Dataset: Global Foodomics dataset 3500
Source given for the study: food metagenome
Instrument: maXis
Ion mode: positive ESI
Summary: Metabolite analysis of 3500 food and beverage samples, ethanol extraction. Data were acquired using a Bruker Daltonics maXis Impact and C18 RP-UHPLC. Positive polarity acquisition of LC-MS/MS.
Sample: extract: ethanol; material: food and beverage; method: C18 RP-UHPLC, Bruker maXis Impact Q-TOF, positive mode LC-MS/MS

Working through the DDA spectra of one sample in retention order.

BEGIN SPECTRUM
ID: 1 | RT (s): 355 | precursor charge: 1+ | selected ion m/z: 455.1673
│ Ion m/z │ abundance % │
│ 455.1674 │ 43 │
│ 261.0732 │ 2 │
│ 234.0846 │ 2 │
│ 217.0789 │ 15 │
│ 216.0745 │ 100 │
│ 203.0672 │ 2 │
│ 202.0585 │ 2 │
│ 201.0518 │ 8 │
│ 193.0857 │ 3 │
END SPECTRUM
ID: Likely formula C23H28O8 ([M+Na]+, ion C23H28NaO8+).
Fragment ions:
201.0518 C10H10NaO3+
216.0745 C11H13NaO3+•
455.1674 precursor

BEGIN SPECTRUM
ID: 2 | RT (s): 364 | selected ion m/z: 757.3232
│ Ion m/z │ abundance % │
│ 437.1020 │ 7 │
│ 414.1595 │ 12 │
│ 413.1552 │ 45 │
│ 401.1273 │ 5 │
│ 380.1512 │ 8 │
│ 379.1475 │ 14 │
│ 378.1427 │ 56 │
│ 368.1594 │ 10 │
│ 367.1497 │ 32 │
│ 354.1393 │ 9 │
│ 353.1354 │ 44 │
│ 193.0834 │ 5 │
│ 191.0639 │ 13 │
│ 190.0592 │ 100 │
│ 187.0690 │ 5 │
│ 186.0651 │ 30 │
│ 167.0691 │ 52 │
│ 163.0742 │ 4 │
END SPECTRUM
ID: Unassigned.

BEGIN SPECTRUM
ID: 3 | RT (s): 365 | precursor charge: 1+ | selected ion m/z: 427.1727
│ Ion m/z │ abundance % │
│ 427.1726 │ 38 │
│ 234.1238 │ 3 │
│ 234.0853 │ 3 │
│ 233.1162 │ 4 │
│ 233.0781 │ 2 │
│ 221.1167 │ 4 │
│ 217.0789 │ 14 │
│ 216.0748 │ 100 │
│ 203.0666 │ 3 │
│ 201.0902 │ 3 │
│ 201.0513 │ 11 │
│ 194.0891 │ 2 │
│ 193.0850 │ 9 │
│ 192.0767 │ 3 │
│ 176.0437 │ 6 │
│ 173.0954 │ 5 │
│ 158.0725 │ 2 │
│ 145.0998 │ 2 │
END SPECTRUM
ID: Likely formula C22H28O7 ([M+Na]+, ion C22H28NaO7+).
Fragment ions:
173.0954 C12H13O+
193.0850 C11H13O3+
201.0513 C10H10NaO3+
216.0748 C11H13NaO3+•
427.1726 precursor

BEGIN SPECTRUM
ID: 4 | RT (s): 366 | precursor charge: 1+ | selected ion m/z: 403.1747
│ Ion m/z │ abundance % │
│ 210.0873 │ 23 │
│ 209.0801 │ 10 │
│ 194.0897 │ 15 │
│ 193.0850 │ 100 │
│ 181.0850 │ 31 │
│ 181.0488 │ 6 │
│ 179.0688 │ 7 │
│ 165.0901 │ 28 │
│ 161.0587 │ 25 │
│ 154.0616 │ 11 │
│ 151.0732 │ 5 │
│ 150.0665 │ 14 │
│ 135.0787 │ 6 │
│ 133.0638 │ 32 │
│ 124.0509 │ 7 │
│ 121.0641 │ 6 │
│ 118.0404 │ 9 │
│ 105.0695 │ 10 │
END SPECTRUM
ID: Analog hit: 2-(4-Allyl-2,6-dimethoxyphenoxy)-1-(3,4,5-trimethoxyphenyl)-1-propanol | C=CCc1cc(OC)c(OC(C)C(O)c2cc(OC)c(OC)c(OC)c2)c(OC)c1 | [M+H-H2O]+ | delta +1.9793 | +O -CH2. Ion formula C22H27O7+. The scaffold is a hypothesis.
Fragment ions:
105.0695 C8H9+
121.0641 C8H9O+
133.0638 C9H9O+
135.0787 C9H11O+
150.0665 C9H10O2+•
161.0587 C10H9O2+
165.0901 C10H13O2+
179.0688 C10H11O3+
193.0850 C11H13O3+
209.0801 C11H13O4+
210.0873 C11H14O4+•

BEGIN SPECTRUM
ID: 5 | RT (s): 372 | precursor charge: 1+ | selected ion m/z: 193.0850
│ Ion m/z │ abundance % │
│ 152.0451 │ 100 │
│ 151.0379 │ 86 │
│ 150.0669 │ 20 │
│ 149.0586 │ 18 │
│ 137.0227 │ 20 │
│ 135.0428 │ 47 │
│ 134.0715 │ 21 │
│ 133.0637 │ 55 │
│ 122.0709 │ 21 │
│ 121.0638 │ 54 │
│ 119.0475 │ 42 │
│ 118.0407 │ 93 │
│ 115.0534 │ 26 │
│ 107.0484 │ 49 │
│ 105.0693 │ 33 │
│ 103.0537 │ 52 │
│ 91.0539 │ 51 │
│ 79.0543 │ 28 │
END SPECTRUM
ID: The ion is C11H13O3+.
Fragment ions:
79.0543 C6H7+
91.0539 C7H7+
103.0537 C8H7+ (loss of C3H6O3)
105.0693 C8H9+ (loss of C3H4O3)
107.0484 C7H7O+ (loss of C4H6O2)
115.0534 C9H7+ (loss of C2H6O3)
118.0407 C8H6O+•
119.0475 C8H7O+ (loss of C3H6O2)
121.0638 C8H9O+ (loss of C3H4O2)
122.0709 C8H10O+•
133.0637 C9H9O+ (loss of C2H4O2)
134.0715 C9H10O+•
135.0428 C8H7O2+ (loss of C3H6O)
137.0227 C7H5O3+ (loss of C4H8)
149.0586 C9H9O2+ (loss of C2H4O)
150.0669 C9H10O2+•
151.0379 C8H7O3+ (loss of C3H6)
152.0451 C8H8O3+•

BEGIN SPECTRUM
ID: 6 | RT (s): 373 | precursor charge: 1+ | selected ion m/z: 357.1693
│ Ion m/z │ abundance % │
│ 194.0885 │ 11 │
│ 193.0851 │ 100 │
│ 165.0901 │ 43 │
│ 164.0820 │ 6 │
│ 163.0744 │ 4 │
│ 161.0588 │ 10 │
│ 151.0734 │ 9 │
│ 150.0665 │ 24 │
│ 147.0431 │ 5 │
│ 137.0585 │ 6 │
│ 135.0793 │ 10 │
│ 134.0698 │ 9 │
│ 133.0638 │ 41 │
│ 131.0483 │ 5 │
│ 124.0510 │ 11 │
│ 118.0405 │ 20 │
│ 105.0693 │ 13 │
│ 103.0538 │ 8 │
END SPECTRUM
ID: Level 2: 4-[2-(2,6-dimethoxy-4-prop-2-enylphenoxy)-1-hydroxypropyl]-2-methoxyphenol | C21H26O6 | [M+H-H2O]+ | C=CCc1cc(OC)c(OC(C)C(O)c2ccc(O)c(OC)c2)c(OC)c1.
Fragment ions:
103.0538 C8H7+
105.0693 C8H9+
118.0405 C8H6O+•
124.0510 C7H8O2+•
131.0483 C9H7O+
133.0638 C9H9O+
135.0793 C9H11O+
137.0585 C8H9O2+
147.0431 C9H7O2+
150.0665 C9H10O2+•
151.0734 C9H11O2+
161.0588 C10H9O2+
163.0744 C10H11O2+
165.0901 C10H13O2+
193.0851 C11H13O3+ from *Oc1c(OC)cc(CC=C)cc1OC

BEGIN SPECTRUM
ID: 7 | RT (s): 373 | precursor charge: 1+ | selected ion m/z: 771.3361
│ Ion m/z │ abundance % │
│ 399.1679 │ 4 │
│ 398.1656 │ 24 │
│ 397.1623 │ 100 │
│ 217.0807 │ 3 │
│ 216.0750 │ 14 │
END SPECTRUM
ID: The ion is C42H52NaO12+.
Fragment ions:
216.0750 C11H13NaO3+•

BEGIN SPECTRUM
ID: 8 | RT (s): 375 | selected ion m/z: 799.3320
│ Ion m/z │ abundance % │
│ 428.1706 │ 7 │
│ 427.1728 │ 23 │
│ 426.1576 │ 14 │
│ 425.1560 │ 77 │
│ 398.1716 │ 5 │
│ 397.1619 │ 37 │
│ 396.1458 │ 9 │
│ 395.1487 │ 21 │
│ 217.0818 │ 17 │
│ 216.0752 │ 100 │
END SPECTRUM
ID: No confident match or formula.

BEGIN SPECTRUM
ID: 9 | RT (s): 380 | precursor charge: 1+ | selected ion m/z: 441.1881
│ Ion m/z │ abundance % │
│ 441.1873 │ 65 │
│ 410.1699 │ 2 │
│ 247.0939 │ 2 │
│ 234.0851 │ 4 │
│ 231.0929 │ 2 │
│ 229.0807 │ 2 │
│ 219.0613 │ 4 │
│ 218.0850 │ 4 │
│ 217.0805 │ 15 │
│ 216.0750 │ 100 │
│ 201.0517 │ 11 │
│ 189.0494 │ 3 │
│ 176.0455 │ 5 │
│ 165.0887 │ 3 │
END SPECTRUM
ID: [M+Na]+, C23H30O7, C=CCc1cc(OC)c(OC(C)C(O)c2cc(OC)c(OC)c(OC)c2)c(OC)c1, 2-(4-Allyl-2,6-dimethoxyphenoxy)-1-(3,4,5-trimethoxyphenyl)-1-propanol [level 2].
Fragment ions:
201.0517 C10H10NaO3+
216.0750 C11H13NaO3+•
219.0613 C10H12NaO4+
441.1873 precursor

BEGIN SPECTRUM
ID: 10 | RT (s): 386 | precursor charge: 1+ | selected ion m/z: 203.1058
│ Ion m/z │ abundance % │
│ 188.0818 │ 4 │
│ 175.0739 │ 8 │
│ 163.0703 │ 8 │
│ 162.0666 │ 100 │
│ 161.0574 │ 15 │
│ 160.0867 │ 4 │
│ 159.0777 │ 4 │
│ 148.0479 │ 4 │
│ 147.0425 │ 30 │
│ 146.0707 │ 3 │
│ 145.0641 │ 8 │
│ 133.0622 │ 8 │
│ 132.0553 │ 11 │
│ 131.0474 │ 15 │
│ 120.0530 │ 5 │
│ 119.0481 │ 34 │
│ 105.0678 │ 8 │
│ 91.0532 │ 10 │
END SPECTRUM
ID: The ion is C13H15O2+.
Fragment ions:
91.0532 C7H7+
119.0481 C8H7O+ (loss of C5H8O)
131.0474 C9H7O+ (loss of C4H8O)
132.0553 C9H8O+•
145.0641 C10H9O+ (loss of C3H6O)
147.0425 C9H7O2+ (loss of C4H8)
162.0666 C10H10O2+•
175.0739 C11H11O2+ (loss of C2H4)

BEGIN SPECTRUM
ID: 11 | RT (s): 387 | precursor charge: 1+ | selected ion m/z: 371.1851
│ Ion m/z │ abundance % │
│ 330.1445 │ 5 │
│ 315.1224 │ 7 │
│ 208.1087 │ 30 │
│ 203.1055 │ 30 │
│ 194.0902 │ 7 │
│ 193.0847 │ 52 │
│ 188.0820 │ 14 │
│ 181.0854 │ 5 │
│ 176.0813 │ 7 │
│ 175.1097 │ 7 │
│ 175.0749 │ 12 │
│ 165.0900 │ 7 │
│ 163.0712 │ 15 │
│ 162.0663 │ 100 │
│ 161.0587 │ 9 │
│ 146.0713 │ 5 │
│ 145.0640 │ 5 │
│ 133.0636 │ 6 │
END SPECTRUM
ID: Likely formula C22H26O5 ([M+H]+, ion C22H27O5+).
Fragment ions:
133.0636 C9H9O+
145.0640 C10H9O+
161.0587 C10H9O2+
162.0663 C10H10O2+•
165.0900 C10H13O2+
175.0749 C11H11O2+
175.1097 C12H15O+
181.0854 C10H13O3+
188.0820 C12H12O2+•
193.0847 C11H13O3+
203.1055 C13H15O2+
208.1087 C12H16O3+•
315.1224 C18H19O5+ (loss of C4H8)
Structure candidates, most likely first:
C=CCc1ccc(OC(C)C(O)c2cc(OC)c(OC)c(OC)c2)c(OC)c1 as [M+H-H2O]+ (0.07)
C=CCc1cc(OC)c2c(c1)C(C)C(c1cc(OC)c(OC)c(OC)c1)O2 as [M+H]+ (in silico) (0.06)
C=CCc1cc2c(cc1OC)OC(c1cc(OC)c(OC)c(OC)c1)C2C as [M+H]+ (in silico) (0.05)
not listed (0.82)

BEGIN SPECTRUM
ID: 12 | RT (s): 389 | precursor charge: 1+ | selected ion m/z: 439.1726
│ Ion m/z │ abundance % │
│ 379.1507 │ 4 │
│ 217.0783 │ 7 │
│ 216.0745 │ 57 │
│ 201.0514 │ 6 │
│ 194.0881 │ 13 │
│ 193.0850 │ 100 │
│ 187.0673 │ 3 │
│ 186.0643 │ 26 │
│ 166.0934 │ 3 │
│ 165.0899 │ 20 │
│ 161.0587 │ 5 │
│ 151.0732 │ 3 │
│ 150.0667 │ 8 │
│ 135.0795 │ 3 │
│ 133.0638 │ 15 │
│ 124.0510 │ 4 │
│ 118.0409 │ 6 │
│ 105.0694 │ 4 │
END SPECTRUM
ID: The ion is C23H28NaO7+.
Fragment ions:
105.0694 C8H9+
133.0638 C9H9O+
161.0587 C10H9O2+
165.0899 C10H13O2+
186.0643 C10H11NaO2+•
193.0850 C11H13O3+
201.0514 C10H10NaO3+
216.0745 C11H13NaO3+•
379.1507 C21H24NaO5+ (loss of C2H4O2)

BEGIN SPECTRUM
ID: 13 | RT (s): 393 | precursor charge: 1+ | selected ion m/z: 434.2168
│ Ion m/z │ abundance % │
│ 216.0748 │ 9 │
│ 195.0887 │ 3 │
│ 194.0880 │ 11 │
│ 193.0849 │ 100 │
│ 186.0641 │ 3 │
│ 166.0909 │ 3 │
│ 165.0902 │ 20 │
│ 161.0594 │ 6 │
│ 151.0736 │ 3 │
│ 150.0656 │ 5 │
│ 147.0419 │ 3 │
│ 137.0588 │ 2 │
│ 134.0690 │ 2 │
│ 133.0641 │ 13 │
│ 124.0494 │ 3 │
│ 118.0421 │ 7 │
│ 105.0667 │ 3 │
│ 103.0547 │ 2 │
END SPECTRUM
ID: Likely formula C23H28O7 ([M+NH4]+, ion C23H32NO7+).
Fragment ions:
133.0641 C9H9O+
161.0594 C10H9O2+
165.0902 C10H13O2+
193.0849 C11H13O3+
Structure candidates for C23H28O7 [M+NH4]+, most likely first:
C=CCc1cc(OC)c(OC(C)C(OC(C)=O)c2ccc(O)c(OC)c2)c(OC)c1 (0.18)
not listed (0.82)

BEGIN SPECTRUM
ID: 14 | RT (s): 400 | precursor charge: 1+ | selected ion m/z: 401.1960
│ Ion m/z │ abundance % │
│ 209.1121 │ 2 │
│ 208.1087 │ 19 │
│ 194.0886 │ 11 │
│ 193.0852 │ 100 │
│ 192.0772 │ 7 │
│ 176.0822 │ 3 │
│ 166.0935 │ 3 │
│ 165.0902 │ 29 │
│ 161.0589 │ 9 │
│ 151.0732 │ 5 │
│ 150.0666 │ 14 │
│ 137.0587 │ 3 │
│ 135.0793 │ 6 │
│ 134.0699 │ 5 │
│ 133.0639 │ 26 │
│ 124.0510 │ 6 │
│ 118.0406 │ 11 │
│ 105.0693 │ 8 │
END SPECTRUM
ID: [M+H-H2O]+ of 2-(4-Allyl-2,6-dimethoxyphenoxy)-1-(3,4,5-trimethoxyphenyl)-1-propanol (C23H30O7); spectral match. C=CCc1cc(OC)c(OC(C)C(O)c2cc(OC)c(OC)c(OC)c2)c(OC)c1.
Fragment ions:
105.0693 C8H9+
118.0406 C8H6O+•
133.0639 C9H9O+
135.0793 C9H11O+
137.0587 C8H9O2+
150.0666 C9H10O2+•
161.0589 C10H9O2+
165.0902 C10H13O2+
193.0852 C11H13O3+ from *Oc1c(OC)cc(CC=C)cc1OC
208.1087 C12H16O3+•

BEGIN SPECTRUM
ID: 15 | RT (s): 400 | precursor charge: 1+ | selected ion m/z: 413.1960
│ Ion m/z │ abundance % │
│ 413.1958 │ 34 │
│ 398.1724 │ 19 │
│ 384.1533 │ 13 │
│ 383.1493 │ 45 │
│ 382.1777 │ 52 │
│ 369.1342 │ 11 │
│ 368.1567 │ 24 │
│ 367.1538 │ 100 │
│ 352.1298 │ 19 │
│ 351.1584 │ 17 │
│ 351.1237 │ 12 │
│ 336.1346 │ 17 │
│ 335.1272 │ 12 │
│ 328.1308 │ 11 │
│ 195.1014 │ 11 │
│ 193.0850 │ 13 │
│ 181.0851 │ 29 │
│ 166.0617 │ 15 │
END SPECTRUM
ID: The ion is C24H29O6+.
Fragment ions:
166.0617 C9H10O3+•
181.0851 C10H13O3+
193.0850 C11H13O3+
195.1014 C11H15O3+
328.1308 C19H20O5+•
335.1272 C21H19O4+ (loss of C3H10O2)
336.1346 C21H20O4+•
351.1584 C22H23O4+ (loss of C2H6O2)
352.1298 C21H20O5+•
367.1538 C22H23O5+ (loss of C2H6O)
369.1342 C21H21O6+ (loss of C3H8)
382.1777 C23H26O5+•
383.1493 C22H23O6+ (loss of C2H6)
398.1724 C23H26O6+•
413.1958 precursor

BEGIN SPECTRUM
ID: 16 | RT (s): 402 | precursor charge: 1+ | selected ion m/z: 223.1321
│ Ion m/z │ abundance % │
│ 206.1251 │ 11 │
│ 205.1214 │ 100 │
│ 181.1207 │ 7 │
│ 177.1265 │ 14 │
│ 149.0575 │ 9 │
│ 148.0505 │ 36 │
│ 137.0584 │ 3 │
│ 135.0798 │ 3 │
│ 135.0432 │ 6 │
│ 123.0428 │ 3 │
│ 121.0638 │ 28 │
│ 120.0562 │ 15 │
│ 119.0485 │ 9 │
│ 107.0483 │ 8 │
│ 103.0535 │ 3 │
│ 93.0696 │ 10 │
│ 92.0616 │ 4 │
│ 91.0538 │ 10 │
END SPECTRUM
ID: Likely formula C13H18O3 ([M+H]+, ion C13H19O3+).
Fragment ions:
91.0538 C7H7+
93.0696 C7H9+
107.0483 C7H7O+
119.0485 C8H7O+
120.0562 C8H8O+•
121.0638 C8H9O+
135.0432 C8H7O2+ (loss of C5H12O)
148.0505 C9H8O2+•
177.1265 C12H17O+ (loss of CH2O2)
181.1207 C11H17O2+ (loss of C2H2O)
205.1214 C13H17O2+ (loss of H2O)
Structure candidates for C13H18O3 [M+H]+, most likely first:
1-(2,6-dihydroxy-4-pentylphenyl)ethanone, CCCCCc1cc(O)c(C(C)=O)c(O)c1 (0.04)
2-hydroxy-3-methyl-5-(3-methylbutyl)benzoic acid, Cc1cc(CCC(C)C)cc(C(=O)O)c1O (0.04)
1-(2,4-dihydroxy-3-pentylphenyl)ethanone, CCCCCc1c(O)ccc(C(C)=O)c1O (0.03)
not listed (0.89)

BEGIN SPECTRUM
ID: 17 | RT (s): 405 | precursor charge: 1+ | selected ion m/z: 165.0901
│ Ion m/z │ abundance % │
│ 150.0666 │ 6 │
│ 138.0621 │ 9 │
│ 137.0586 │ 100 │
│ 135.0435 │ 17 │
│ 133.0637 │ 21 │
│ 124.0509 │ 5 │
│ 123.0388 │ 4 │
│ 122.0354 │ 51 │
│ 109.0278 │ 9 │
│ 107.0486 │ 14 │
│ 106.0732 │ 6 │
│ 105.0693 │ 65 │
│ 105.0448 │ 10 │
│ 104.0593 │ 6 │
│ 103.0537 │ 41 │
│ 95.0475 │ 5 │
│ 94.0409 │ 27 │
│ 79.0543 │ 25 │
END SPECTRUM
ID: Formula C10H12O2, ion [M+H]+. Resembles Isoeugenol (CC=Cc1ccc(O)c(OC)c1) but not peak for peak; possibly an isomer.
Fragment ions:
79.0543 C6H7+ (loss of C4H6O2)
94.0409 C6H6O+•
95.0475 C6H7O+ (loss of C4H6O)
103.0537 C8H7+ (loss of C2H6O2)
107.0486 C7H7O+ (loss of C3H6O)
122.0354 C7H6O2+•
135.0435 C8H7O2+ (loss of C2H6)
137.0586 C8H9O2+ (loss of C2H4)

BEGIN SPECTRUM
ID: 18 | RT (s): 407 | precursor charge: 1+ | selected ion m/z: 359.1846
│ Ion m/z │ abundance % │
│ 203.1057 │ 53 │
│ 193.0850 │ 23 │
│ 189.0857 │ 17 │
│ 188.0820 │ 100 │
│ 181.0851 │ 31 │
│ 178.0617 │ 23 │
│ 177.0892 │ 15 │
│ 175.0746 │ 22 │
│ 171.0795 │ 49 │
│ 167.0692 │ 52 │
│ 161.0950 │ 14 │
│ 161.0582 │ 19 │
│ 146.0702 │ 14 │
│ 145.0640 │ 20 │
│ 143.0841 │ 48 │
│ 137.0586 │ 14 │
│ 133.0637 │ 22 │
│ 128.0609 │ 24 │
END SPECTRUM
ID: Likely formula C21H26O5 ([M+H]+, ion C21H27O5+).
Fragment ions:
128.0609 C10H8+•
133.0637 C9H9O+
137.0586 C8H9O2+
143.0841 C11H11+
145.0640 C10H9O+
161.0582 C10H9O2+
161.0950 C11H13O+
167.0692 C9H11O3+
171.0795 C12H11O+
175.0746 C11H11O2+
177.0892 C11H13O2+
178.0617 C10H10O3+•
181.0851 C10H13O3+
188.0820 C12H12O2+•
193.0850 C11H13O3+
203.1057 C13H15O2+

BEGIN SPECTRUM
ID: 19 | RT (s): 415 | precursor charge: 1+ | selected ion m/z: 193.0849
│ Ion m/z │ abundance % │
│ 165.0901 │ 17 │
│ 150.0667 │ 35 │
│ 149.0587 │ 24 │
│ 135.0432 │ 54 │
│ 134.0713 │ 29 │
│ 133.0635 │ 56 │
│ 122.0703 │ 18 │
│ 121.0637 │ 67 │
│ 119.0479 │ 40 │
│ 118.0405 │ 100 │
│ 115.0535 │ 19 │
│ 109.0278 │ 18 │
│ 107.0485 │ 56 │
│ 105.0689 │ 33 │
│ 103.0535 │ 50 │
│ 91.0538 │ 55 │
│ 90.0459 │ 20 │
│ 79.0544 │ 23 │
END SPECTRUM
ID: The ion is C11H13O3+.
Fragment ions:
79.0544 C6H7+
90.0459 C7H6+•
91.0538 C7H7+
103.0535 C8H7+ (loss of C3H6O3)
105.0689 C8H9+ (loss of C3H4O3)
107.0485 C7H7O+ (loss of C4H6O2)
109.0278 C6H5O2+ (loss of C5H8O)
115.0535 C9H7+ (loss of C2H6O3)
118.0405 C8H6O+•
119.0479 C8H7O+ (loss of C3H6O2)
121.0637 C8H9O+ (loss of C3H4O2)
133.0635 C9H9O+ (loss of C2H4O2)
134.0713 C9H10O+•
135.0432 C8H7O2+ (loss of C3H6O)
149.0587 C9H9O2+ (loss of C2H4O)
150.0667 C9H10O2+•
165.0901 C10H13O2+ (loss of CO)
Structure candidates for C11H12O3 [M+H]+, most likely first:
2-(3,4-dimethoxyphenyl)prop-2-enal, C=C(C=O)c1ccc(OC)c(OC)c1 (0.15)
not listed (0.85)

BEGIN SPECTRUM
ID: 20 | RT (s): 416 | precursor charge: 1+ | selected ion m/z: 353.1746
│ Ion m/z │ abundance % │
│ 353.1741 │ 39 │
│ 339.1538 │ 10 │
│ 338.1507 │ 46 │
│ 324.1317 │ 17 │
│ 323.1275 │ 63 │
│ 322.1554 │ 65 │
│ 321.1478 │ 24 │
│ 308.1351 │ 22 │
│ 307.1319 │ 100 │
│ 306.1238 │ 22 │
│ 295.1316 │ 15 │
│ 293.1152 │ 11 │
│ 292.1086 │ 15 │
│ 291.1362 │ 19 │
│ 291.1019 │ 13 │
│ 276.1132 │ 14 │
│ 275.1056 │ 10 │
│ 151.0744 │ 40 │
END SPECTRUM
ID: The ion is C22H25O4+.
Fragment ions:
151.0744 C9H11O2+
275.1056 C19H15O2+ (loss of C3H10O2)
276.1132 C19H16O2+•
291.1019 C19H15O3+ (loss of C3H10O)
291.1362 C20H19O2+ (loss of C2H6O2)
292.1086 C19H16O3+•
293.1152 C19H17O3+ (loss of C3H8O)
295.1316 C19H19O3+ (loss of C3H6O)
306.1238 C20H18O3+•
307.1319 C20H19O3+ (loss of C2H6O)
321.1478 C21H21O3+ (loss of CH4O)
322.1554 C21H22O3+•
323.1275 C20H19O4+ (loss of C2H6)
338.1507 C21H22O4+•
353.1741 precursor
Structure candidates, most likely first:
COc1ccc(C2=C(C)C(C)C(O)c3cc(OC)c(OC)cc32)cc1OC as [M+H-H2O]+ (in silico) (0.05)
COc1ccc(-c2c(C)c(C)cc3cc(OC)c(OC)cc23)cc1OC as [M+H]+ (0.03)
COc1ccc(C2=C(C)C(C)(O)Cc3cc(OC)c(OC)cc32)cc1OC as [M+H-H2O]+ (in silico) (0.03)
COc1ccc(-c2c(C)cc3cc(OC)c(OC)cc3c2C)cc1OC as [M+H]+ (0.03)
not listed (0.86)

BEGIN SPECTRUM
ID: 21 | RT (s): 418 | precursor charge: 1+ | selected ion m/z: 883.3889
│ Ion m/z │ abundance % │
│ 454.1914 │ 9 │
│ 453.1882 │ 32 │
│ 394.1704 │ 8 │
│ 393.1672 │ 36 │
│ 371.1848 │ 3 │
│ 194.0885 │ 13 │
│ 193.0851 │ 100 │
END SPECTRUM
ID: The ion is C48H60NaO14+.
Fragment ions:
193.0851 C11H13O3+
Structure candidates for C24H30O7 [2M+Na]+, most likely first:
C=CCc1cc(OC)c(OC(C)C(OC(C)=O)c2ccc(OC)c(OC)c2)c(OC)c1 (0.30)
C=CCc1ccc(OC)c(OC(C)C(OC(C)=O)c2ccc(OC)c(OC)c2)c1OC (0.16)
Piperkadsin b, C=CCC1(C(C)C(OC(C)=O)c2ccc(OC)c(OC)c2)C=C(OC)C(OC)=CC1=O (0.06)
not listed (0.48)

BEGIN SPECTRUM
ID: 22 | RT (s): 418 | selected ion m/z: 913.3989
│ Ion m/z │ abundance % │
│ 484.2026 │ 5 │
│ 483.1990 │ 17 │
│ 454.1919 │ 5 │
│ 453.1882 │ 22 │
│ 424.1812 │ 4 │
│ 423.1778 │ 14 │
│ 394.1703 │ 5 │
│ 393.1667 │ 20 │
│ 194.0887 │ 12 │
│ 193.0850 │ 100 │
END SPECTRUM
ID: Unassigned.

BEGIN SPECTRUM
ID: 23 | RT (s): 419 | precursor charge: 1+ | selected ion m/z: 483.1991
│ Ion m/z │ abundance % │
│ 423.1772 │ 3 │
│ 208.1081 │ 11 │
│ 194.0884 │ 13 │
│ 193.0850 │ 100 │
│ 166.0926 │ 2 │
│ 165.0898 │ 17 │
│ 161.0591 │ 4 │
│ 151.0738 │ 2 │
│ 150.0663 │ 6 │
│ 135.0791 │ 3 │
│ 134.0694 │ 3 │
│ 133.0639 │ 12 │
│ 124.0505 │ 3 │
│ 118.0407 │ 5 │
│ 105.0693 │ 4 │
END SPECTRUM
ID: The ion is C25H32NaO8+. Class: Benzene and substituted derivatives. Possibly an in-source product of 22.
Fragment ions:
105.0693 C8H9+
133.0639 C9H9O+
161.0591 C10H9O2+
165.0898 C10H13O2+
193.0850 C11H13O3+
208.1081 C12H16O3+•

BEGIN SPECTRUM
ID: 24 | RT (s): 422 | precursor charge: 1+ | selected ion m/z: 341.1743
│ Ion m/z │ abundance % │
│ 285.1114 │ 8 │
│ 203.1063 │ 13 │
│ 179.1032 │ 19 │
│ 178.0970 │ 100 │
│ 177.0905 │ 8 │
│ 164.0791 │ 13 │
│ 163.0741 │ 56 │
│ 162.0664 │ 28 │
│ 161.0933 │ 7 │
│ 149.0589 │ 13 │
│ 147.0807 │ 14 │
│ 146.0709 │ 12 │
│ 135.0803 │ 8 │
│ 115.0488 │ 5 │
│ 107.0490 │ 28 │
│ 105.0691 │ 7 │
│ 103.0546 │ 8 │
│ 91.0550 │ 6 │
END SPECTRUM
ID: The ion is C21H25O4+.
Fragment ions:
103.0546 C8H7+
105.0691 C8H9+
107.0490 C7H7O+
135.0803 C9H11O+
146.0709 C10H10O+•
147.0807 C10H11O+
149.0589 C9H9O2+
162.0664 C10H10O2+•
163.0741 C10H11O2+
177.0905 C11H13O2+
178.0970 C11H14O2+•
203.1063 C13H15O2+
285.1114 C17H17O4+ (loss of C4H8)
Structure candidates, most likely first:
Virolin, CC=Cc1ccc(OC(C)C(O)c2ccc(OC)c(OC)c2)c(OC)c1 as [M+H-H2O]+ (0.30)
C=CCc1cc(OC)c2c(c1)C(C)C(c1ccc(OC)c(OC)c1)O2 as [M+H]+ (0.05)
C=CCc1cc(OC)cc2c1OC(c1ccc(OC)c(OC)c1)C2C as [M+H]+ (0.04)
not listed (0.61)

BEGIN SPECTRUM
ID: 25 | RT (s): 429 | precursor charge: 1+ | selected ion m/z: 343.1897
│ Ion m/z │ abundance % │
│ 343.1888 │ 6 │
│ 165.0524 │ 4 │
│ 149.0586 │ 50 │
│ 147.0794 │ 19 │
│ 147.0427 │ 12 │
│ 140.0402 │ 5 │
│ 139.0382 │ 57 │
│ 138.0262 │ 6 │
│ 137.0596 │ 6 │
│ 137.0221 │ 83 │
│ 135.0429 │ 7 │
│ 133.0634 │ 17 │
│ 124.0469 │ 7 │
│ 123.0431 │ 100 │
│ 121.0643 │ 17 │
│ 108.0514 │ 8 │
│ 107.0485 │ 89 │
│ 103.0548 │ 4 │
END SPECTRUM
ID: The ion is C21H27O4+.
Fragment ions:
103.0548 C8H7+
107.0485 C7H7O+
121.0643 C8H9O+
123.0431 C7H7O2+
133.0634 C9H9O+
135.0429 C8H7O2+
137.0221 C7H5O3+
137.0596 C8H9O2+
139.0382 C7H7O3+
147.0427 C9H7O2+
147.0794 C10H11O+
149.0586 C9H9O2+
343.1888 precursor

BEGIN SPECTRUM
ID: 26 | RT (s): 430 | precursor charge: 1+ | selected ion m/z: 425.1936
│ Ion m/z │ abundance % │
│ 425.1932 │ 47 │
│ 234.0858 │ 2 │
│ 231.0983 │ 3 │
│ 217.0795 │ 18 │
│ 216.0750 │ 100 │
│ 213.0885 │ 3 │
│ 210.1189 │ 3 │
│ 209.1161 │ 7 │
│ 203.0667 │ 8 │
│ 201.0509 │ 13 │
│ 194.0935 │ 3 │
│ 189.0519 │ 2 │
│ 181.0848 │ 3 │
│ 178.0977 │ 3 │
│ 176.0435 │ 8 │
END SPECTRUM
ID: Likely formula C23H30O6 ([M+Na]+, ion C23H30NaO6+). Class: Benzene and substituted derivatives.
Fragment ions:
201.0509 C10H10NaO3+
203.0667 C10H12NaO3+
209.1161 C12H17O3+
216.0750 C11H13NaO3+•
425.1932 precursor
Structure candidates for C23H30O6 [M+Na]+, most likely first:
C=CCc1cc(OC)c(OC(C)Cc2cc(OC)c(OC)c(OC)c2)c(OC)c1 (0.48)
C=CCc1cc(OC)c(OC(C)C(OCC)c2ccc(O)c(OC)c2)c(OC)c1 (0.09)
not listed (0.43)

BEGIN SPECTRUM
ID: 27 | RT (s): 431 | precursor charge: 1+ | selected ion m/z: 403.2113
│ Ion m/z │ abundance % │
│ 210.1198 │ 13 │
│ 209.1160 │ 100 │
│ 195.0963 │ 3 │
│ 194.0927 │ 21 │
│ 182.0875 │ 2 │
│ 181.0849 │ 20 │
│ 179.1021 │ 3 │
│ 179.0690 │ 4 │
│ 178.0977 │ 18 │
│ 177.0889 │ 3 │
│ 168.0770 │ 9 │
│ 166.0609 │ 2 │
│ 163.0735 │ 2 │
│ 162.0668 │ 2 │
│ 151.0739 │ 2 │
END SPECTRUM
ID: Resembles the [M+H]+ spectrum of 3-[3-methoxy-4-[1-(3,4,5-trimethoxyphenyl)propan-2-yloxy]phenyl]prop-2-en-1-ol (COc1cc(C=CCO)ccc1OC(C)Cc1cc(OC)c(OC)c(OC)c1, m/z 389.1959); the precursor differs by +CH2. That gives C23H30O6 ([M+H]+). Probably one more CH2 (methylated form or homolog); the site is not known. The link is tentative.
Fragment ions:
151.0739 C9H11O2+
163.0735 C10H11O2+
177.0889 C11H13O2+
178.0977 C11H14O2+•
179.0690 C10H11O3+
181.0849 C10H13O3+
194.0927 C11H14O3+•
209.1160 C12H17O3+

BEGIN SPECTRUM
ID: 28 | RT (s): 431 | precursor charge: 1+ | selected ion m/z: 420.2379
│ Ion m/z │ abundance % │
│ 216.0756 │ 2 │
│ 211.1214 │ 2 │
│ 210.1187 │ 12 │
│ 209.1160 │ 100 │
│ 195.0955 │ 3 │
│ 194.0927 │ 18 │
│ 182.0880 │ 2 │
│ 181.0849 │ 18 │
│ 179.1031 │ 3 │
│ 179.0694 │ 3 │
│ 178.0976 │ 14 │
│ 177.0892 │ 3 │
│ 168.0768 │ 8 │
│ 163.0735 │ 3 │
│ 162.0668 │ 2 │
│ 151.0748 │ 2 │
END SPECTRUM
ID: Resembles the [M+NH4]+ spectrum of 3-[3-methoxy-4-[1-(3,4,5-trimethoxyphenyl)propan-2-yloxy]phenyl]prop-2-en-1-ol (COc1cc(C=CCO)ccc1OC(C)Cc1cc(OC)c(OC)c(OC)c1, m/z 406.2224); the precursor differs by +CH2. Formula C23H30O6, [M+NH4]+. Likely change: one more CH2 (methylated form or homolog). The link is tentative.
Fragment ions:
151.0748 C9H11O2+
163.0735 C10H11O2+
177.0892 C11H13O2+
178.0976 C11H14O2+•
179.0694 C10H11O3+
181.0849 C10H13O3+
194.0927 C11H14O3+•
209.1160 C12H17O3+

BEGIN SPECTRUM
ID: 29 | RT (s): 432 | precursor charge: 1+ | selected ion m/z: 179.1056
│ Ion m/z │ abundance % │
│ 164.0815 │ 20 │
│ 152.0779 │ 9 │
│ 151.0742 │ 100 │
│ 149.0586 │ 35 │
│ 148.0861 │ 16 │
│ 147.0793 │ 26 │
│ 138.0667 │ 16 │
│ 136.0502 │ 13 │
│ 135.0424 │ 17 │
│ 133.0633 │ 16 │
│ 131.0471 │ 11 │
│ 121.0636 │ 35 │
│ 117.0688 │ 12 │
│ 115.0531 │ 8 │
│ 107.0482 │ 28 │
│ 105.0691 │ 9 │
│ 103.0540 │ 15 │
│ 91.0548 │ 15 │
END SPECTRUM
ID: The ion is C11H15O2+.
Fragment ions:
91.0548 C7H7+ (loss of C4H8O2)
103.0540 C8H7+ (loss of C3H8O2)
105.0691 C8H9+ (loss of C3H6O2)
107.0482 C7H7O+ (loss of C4H8O)
115.0531 C9H7+ (loss of C2H8O2)
117.0688 C9H9+ (loss of C2H6O2)
121.0636 C8H9O+ (loss of C3H6O)
133.0633 C9H9O+ (loss of C2H6O)
135.0424 C8H7O2+ (loss of C3H8)
136.0502 C8H8O2+•
138.0667 C8H10O2+•
147.0793 C10H11O+ (loss of CH4O)
149.0586 C9H9O2+ (loss of C2H6)
151.0742 C9H11O2+ (loss of C2H4)
164.0815 C10H12O2+•
